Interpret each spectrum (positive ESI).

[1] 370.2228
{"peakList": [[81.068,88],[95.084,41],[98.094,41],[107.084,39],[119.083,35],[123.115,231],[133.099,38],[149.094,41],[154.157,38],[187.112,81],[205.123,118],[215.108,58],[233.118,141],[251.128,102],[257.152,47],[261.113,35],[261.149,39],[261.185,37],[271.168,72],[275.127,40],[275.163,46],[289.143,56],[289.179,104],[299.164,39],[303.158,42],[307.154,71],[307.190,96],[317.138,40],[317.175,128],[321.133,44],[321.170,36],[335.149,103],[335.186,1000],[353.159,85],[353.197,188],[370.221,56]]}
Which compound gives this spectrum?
C19H32NO6+; most likely C19H28O6 as [M+NH4]+. No structure assigned. (p = 0.99). Observed at 450 s.
Fragment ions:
  370.221 C19H32NO6+ precursor
  353.197 C19H29O6+ (loss of NH3)
  335.186 C19H27O5+ (loss of H2O + NH3)
  317.175 C19H25O4+ (loss of 2 H2O + NH3)
  307.190 C18H27O4+ (loss of CH5NO2)
  307.154 C17H23O5+ (loss of C2H9NO)
  303.158 C18H23O4+ (loss of CH9NO2)
  251.128 C14H19O4+
  205.123 C13H17O2+
  187.112 C13H15O+

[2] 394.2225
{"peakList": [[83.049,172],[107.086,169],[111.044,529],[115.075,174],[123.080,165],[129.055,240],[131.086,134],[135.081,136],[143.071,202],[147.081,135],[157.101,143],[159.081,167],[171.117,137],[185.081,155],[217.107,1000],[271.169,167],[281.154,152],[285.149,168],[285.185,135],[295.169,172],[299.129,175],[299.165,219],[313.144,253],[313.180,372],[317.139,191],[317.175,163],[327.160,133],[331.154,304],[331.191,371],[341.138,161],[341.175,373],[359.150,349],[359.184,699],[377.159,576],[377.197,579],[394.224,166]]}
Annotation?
C21H32NO6+; most likely C21H28O6 as [M+NH4]+. No structure assigned. (p = 0.94). Observed at 442 s.
Fragment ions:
  394.224 C21H32NO6+ precursor
  377.197 C21H29O6+ (loss of NH3)
  341.175 C21H25O4+ (loss of 2 H2O + NH3)
  331.191 C20H27O4+ (loss of CH5NO2)
  331.154 C19H23O5+ (loss of C2H9NO)
  327.160 C20H23O4+ (loss of CH9NO2)
  317.175 C19H25O4+ (loss of C2H7NO2)
  317.139 C18H21O5+ (loss of C3H11NO)
  313.180 C20H25O3+ (loss of CH7NO3)
  313.144 C19H21O4+ (loss of C2H11NO2)
  299.165 C19H23O3+ (loss of C2H9NO3)
  299.129 C18H19O4+ (loss of C3H13NO2)
  295.169 C20H23O2+ (loss of CH9NO4)
  285.185 C19H25O2+
  285.149 C18H21O3+
  281.154 C19H21O2+
  271.169 C18H23O2+
  217.107 C10H17O5+
  185.081 C9H13O4+
  171.117 C13H15+
  159.081 C11H11O+
  157.101 C12H13+
  147.081 C10H11O+
  143.071 C7H11O3+
  135.081 C9H11O+
  131.086 C10H11+
  129.055 C6H9O3+
  123.080 C8H11O+
  115.075 C6H11O2+
  111.044 C6H7O2+
  107.086 C8H11+
  83.049 C5H7O+

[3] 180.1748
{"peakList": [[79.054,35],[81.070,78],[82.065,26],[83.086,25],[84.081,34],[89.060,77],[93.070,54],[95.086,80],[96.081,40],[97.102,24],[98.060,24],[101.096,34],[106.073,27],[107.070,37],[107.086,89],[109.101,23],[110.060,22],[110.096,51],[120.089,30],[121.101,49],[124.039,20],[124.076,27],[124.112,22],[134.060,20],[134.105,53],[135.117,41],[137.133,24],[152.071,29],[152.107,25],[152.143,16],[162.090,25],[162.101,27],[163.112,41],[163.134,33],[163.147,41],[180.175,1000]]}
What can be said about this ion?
The ion is C12H22N+. May be an in-source fragment. (p = 1.00). Observed at 448 s.
Fragment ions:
  180.175 C12H22N+ precursor
  163.147 C12H19+ (loss of NH3)
  152.143 C10H18N+ (loss of C2H4)
  137.133 C10H17+ (loss of C2H5N)
  135.117 C10H15+ (loss of C2H7N)
  124.112 C8H14N+ (loss of C4H8)
  121.101 C9H13+ (loss of C3H9N)
  110.096 C7H12N+ (loss of C5H10)
  109.101 C8H13+ (loss of C4H9N)
  107.086 C8H11+ (loss of C4H11N)
  97.102 C7H13+ (loss of C5H9N)
  96.081 C6H10N+ (loss of C6H12)
  95.086 C7H11+ (loss of C5H11N)
  93.070 C7H9+ (loss of C5H13N)
  84.081 C5H10N+ (loss of C7H12)
  83.086 C6H11+ (loss of C6H11N)
  82.065 C5H8N+ (loss of C7H14)
  81.070 C6H9+ (loss of C6H13N)
  79.054 C6H7+

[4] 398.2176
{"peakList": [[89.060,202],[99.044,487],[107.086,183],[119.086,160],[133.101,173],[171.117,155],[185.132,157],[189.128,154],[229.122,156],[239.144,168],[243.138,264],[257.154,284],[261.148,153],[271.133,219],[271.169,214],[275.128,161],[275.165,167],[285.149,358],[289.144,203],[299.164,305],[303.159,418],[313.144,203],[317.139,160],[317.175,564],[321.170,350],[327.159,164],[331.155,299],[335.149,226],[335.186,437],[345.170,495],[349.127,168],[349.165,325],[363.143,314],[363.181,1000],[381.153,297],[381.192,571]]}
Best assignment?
C20H32NO7+; most likely C20H28O7 as [M+NH4]+. No structure assigned. (p = 0.97). Observed at 441 s.
Fragment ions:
  381.192 C20H29O7+ (loss of NH3)
  363.181 C20H27O6+ (loss of H2O + NH3)
  349.165 C19H25O6+ (loss of CH7NO)
  345.170 C20H25O5+ (loss of 2 H2O + NH3)
  335.186 C19H27O5+ (loss of CH5NO2)
  335.149 C18H23O6+ (loss of C2H9NO)
  331.155 C19H23O5+ (loss of CH9NO2)
  327.159 C20H23O4+ (loss of H9NO3)
  321.170 C18H25O5+ (loss of C2H7NO2)
  317.175 C19H25O4+ (loss of CH7NO3)
  317.139 C18H21O5+ (loss of C2H11NO2)
  313.144 C19H21O4+ (loss of CH11NO3)
  303.159 C18H23O4+ (loss of C2H9NO3)
  299.164 C19H23O3+ (loss of CH9NO4)
  289.144 C17H21O4+
  285.149 C18H21O3+
  275.165 C17H23O3+
  271.169 C18H23O2+
  271.133 C17H19O3+
  257.154 C17H21O2+
  239.144 C17H19O+
  189.128 C13H17O+
  185.132 C14H17+
  171.117 C13H15+
  133.101 C10H13+
  119.086 C9H11+
  107.086 C8H11+
  99.044 C5H7O2+
  89.060 C4H9O2+

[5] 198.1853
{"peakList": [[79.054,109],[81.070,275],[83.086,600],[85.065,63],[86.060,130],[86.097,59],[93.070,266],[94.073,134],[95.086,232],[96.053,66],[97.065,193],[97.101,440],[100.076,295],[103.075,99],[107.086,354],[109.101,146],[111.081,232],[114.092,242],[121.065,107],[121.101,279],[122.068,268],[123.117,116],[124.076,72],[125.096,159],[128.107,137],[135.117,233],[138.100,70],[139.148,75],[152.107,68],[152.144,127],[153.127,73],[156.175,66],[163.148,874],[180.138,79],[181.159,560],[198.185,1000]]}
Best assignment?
The ion is C12H24NO+. (p = 1.00). Observed at 448 s.
Fragment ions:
  198.185 C12H24NO+ precursor
  181.159 C12H21O+ (loss of NH3)
  163.148 C12H19+ (loss of H2O + NH3)
  156.175 C10H22N+ (loss of C2H2O)
  153.127 C10H17O+ (loss of C2H7N)
  152.144 C10H18N+ (loss of C2H6O)
  139.148 C10H19+ (loss of C2H5NO)
  135.117 C10H15+ (loss of C2H9NO)
  128.107 C7H14NO+ (loss of C5H10)
  125.096 C8H13O+ (loss of C4H11N)
  123.117 C9H15+ (loss of C3H9NO)
  121.101 C9H13+ (loss of C3H11NO)
  114.092 C6H12NO+ (loss of C6H12)
  111.081 C7H11O+ (loss of C5H13N)
  109.101 C8H13+ (loss of C4H11NO)
  107.086 C8H11+ (loss of C4H13NO)
  100.076 C5H10NO+ (loss of C7H14)
  97.101 C7H13+
  97.065 C6H9O+
  95.086 C7H11+
  93.070 C7H9+
  86.097 C5H12N+
  86.060 C4H8NO+
  85.065 C5H9O+
  83.086 C6H11+
  81.070 C6H9+
  79.054 C6H7+

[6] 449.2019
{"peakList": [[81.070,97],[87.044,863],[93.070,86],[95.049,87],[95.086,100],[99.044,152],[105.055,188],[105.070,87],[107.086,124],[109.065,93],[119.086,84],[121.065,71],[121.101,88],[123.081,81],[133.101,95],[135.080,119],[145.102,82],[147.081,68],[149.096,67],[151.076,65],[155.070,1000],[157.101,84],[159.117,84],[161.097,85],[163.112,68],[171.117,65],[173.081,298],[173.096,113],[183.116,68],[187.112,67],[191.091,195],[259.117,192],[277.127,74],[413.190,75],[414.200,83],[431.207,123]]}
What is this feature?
The ion is C20H33O11+. Class: Carboxylic acids and derivatives. (p = 1.00). Observed at 441 s.
Fragment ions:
  191.091 C8H15O5+
  187.112 C13H15O+
  173.096 C12H13O+
  173.081 C8H13O4+
  171.117 C13H15+
  163.112 C11H15O+
  161.097 C11H13O+
  159.117 C12H15+
  157.101 C12H13+
  155.070 C8H11O3+
  151.076 C9H11O2+
  149.096 C10H13O+
  147.081 C10H11O+
  145.102 C11H13+
  135.080 C9H11O+
  133.101 C10H13+
  123.081 C8H11O+
  121.101 C9H13+
  121.065 C8H9O+
  119.086 C9H11+
  109.065 C7H9O+
  107.086 C8H11+
  105.070 C8H9+
  105.055 C4H9O3+
  99.044 C5H7O2+
  95.086 C7H11+
  95.049 C6H7O+
  93.070 C7H9+
  87.044 C4H7O2+
  81.070 C6H9+

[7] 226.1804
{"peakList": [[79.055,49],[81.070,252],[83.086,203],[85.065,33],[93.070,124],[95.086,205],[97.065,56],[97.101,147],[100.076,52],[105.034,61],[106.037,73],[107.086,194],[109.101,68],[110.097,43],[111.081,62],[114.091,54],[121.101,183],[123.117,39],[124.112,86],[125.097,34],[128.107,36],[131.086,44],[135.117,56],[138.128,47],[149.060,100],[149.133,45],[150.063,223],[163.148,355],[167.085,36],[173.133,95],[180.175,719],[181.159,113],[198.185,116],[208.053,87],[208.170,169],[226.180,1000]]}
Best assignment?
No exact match. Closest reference: Brassylic acid, O=C(O)CCCCCCCCCCCC(=O)O ([M+H-H2O]+ 227.1642), shifted by -0.9840 (+HN -O). That gives C13H24NO2+. The formula is firmer than the structure. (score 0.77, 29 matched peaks). Observed at 450 s.
Fragment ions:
  226.180 C13H24NO2+ precursor
  208.170 C13H22NO+ (loss of H2O)
  181.159 C12H21O+ (loss of CH3NO)
  180.175 C12H22N+ (loss of CH2O2)
  173.133 C13H17+ (loss of 2 H2O + NH3)
  163.148 C12H19+ (loss of CH5NO2)
  149.133 C11H17+ (loss of C2H7NO2)
  138.128 C9H16N+ (loss of C4H8O2)
  135.117 C10H15+ (loss of C3H9NO2)
  131.086 C10H11+ (loss of C3H13NO2)
  128.107 C7H14NO+ (loss of C6H10O)
  125.097 C8H13O+
  124.112 C8H14N+
  123.117 C9H15+
  121.101 C9H13+
  114.091 C6H12NO+
  111.081 C7H11O+
  110.097 C7H12N+
  109.101 C8H13+
  107.086 C8H11+
  100.076 C5H10NO+
  97.101 C7H13+
  97.065 C6H9O+
  95.086 C7H11+
  93.070 C7H9+
  85.065 C5H9O+
  83.086 C6H11+
  81.070 C6H9+
  79.055 C6H7+

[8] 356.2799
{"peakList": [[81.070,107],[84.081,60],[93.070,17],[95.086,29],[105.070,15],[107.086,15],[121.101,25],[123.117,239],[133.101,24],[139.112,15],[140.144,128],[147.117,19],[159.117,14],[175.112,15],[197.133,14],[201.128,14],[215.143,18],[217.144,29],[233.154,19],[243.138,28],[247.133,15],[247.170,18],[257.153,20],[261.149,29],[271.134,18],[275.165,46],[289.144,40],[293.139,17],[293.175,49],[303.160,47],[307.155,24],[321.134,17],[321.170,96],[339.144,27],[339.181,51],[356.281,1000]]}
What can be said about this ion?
C20H38NO4+; most likely C20H37NO4 as [M+H]+. No structure assigned. Class: Fatty Acyls. (p = 0.96). Observed at 447 s.
Fragment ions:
  356.281 C20H38NO4+ precursor
  217.144 C11H21O4+
  175.112 C12H15O+
  159.117 C12H15+
  147.117 C11H15+
  140.144 C9H18N+
  139.112 C9H15O+
  133.101 C10H13+
  123.117 C9H15+
  121.101 C9H13+
  107.086 C8H11+
  105.070 C8H9+
  95.086 C7H11+
  93.070 C7H9+
  84.081 C5H10N+
  81.070 C6H9+

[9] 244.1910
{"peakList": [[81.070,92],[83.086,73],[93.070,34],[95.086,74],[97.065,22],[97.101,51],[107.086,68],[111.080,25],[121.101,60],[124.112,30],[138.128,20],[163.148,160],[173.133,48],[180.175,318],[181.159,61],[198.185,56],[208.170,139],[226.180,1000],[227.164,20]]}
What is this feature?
C13H26NO3+; most likely C13H25NO3 as [M+H]+. No structure assigned. Class: Fatty Acyls. (p = 0.99). Observed at 447 s.
Chance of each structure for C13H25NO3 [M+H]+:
  13-amino-13-oxotridecanoic acid, NC(=O)CCCCCCCCCCCC(=O)O (in silico) 21%
  none of these 79%
Fragment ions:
  226.180 C13H24NO2+ (loss of H2O)
  208.170 C13H22NO+ (loss of 2 H2O)
  198.185 C12H24NO+ (loss of CH2O2)
  181.159 C12H21O+ (loss of CH5NO2)
  180.175 C12H22N+ (loss of CH2O2 + H2O)
  173.133 C13H17+ (loss of H9NO3)
  163.148 C12H19+ (loss of CH7NO3)
  121.101 C9H13+
  107.086 C8H11+
  97.101 C7H13+
  95.086 C7H11+
  83.086 C6H11+
  81.070 C6H9+

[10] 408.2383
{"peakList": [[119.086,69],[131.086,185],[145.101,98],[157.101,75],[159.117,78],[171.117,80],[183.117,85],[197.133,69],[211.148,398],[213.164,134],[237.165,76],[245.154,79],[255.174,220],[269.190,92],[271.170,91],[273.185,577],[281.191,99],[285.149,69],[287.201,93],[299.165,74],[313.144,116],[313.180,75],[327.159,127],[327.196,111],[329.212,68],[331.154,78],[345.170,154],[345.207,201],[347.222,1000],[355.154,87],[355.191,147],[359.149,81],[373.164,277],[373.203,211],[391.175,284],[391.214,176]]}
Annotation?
C22H34NO6+; most likely C22H30O6 as [M+NH4]+. No structure assigned. (p = 0.99). Observed at 448 s.
Fragment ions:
  373.203 C22H29O5+ (loss of H2O + NH3)
  355.191 C22H27O4+ (loss of 2 H2O + NH3)
  347.222 C21H31O4+ (loss of CH3NO2)
  345.207 C21H29O4+ (loss of CH5NO2)
  345.170 C20H25O5+ (loss of C2H9NO)
  331.154 C19H23O5+ (loss of C3H11NO)
  329.212 C21H29O3+ (loss of CH5NO3)
  327.196 C21H27O3+ (loss of CH7NO3)
  327.159 C20H23O4+ (loss of C2H11NO2)
  313.180 C20H25O3+ (loss of C2H9NO3)
  313.144 C19H21O4+ (loss of C3H13NO2)
  299.165 C19H23O3+
  287.201 C19H27O2+
  281.191 C20H25O+
  273.185 C18H25O2+
  271.170 C18H23O2+
  269.190 C19H25O+
  255.174 C18H23O+
  245.154 C16H21O2+
  213.164 C16H21+
  211.148 C16H19+
  197.133 C15H17+
  183.117 C14H15+
  171.117 C13H15+
  159.117 C12H15+
  157.101 C12H13+
  145.101 C11H13+
  131.086 C10H11+
  119.086 C9H11+

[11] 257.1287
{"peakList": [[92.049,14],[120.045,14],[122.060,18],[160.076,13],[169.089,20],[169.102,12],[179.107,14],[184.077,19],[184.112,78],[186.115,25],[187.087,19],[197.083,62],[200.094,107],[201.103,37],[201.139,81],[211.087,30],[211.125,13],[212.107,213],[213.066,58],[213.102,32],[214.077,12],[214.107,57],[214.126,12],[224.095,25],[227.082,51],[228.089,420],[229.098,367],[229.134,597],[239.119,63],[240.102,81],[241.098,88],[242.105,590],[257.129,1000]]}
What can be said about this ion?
The ion is C15H17N2O2+. (p = 1.00). Observed at 445 s.
Fragment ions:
  257.129 C15H17N2O2+ precursor
  242.105 C14H14N2O2+•
  241.098 C14H13N2O2+ (loss of CH4)
  240.102 C15H14NO2+ (loss of NH3)
  239.119 C15H15N2O+ (loss of H2O)
  229.134 C14H17N2O+ (loss of CO)
  229.098 C13H13N2O2+ (loss of C2H4)
  228.089 C13H12N2O2+•
  227.082 C13H11N2O2+ (loss of C2H6)
  213.102 C13H13N2O+ (loss of C2H4O)
  213.066 C12H9N2O2+ (loss of C3H8)
  212.107 C14H14NO+ (loss of CH3NO)
  211.087 C13H11N2O+ (loss of C2H6O)
  201.139 C13H17N2+ (loss of C2O2)
  201.103 C12H13N2O+ (loss of C3H4O)
  200.094 C12H12N2O+•
  197.083 C13H11NO+•
  184.112 C13H14N+ (loss of C2H3NO2)

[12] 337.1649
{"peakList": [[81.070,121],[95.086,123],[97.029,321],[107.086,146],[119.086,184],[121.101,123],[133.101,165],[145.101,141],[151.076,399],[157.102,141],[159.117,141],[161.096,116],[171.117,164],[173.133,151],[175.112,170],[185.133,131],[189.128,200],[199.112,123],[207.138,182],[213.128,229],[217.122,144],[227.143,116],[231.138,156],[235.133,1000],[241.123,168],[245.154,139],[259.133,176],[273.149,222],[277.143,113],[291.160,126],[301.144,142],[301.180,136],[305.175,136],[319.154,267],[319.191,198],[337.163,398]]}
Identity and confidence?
The ion is C18H25O6+. (p = 1.00). Observed at 444 s.
Fragment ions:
  337.163 C18H25O6+ precursor
  319.154 C18H23O5+ (loss of H2O)
  301.144 C18H21O4+ (loss of 2 H2O)
  291.160 C17H23O4+ (loss of CH2O2)
  277.143 C16H21O4+ (loss of C2H4O2)
  273.149 C17H21O3+ (loss of CH2O2 + H2O)
  259.133 C16H19O3+ (loss of C2H6O3)
  245.154 C16H21O2+ (loss of C2H4O4)
  241.123 C16H17O2+ (loss of C2H8O4)
  235.133 C14H19O3+
  231.138 C15H19O2+
  227.143 C16H19O+
  217.122 C14H17O2+
  213.128 C15H17O+
  207.138 C13H19O2+
  199.112 C14H15O+
  189.128 C13H17O+
  185.133 C14H17+
  175.112 C12H15O+
  173.133 C13H17+
  171.117 C13H15+
  161.096 C11H13O+
  159.117 C12H15+
  157.102 C12H13+
  151.076 C9H11O2+
  145.101 C11H13+
  133.101 C10H13+
  121.101 C9H13+
  119.086 C9H11+
  107.086 C8H11+
  97.029 C5H5O2+
  95.086 C7H11+
  81.070 C6H9+

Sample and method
Source given for the study: environmental samples
Acquired on: Q Exactive
Study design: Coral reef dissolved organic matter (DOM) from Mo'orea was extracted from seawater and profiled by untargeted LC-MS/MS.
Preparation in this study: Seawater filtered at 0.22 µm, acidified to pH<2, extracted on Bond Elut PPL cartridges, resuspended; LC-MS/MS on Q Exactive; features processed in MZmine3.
Material: seawater DOM (PPL extract)
Setting: coral reef, Mo'orea
Method: Q Exactive LC-MS/MS, PPL extract
Title: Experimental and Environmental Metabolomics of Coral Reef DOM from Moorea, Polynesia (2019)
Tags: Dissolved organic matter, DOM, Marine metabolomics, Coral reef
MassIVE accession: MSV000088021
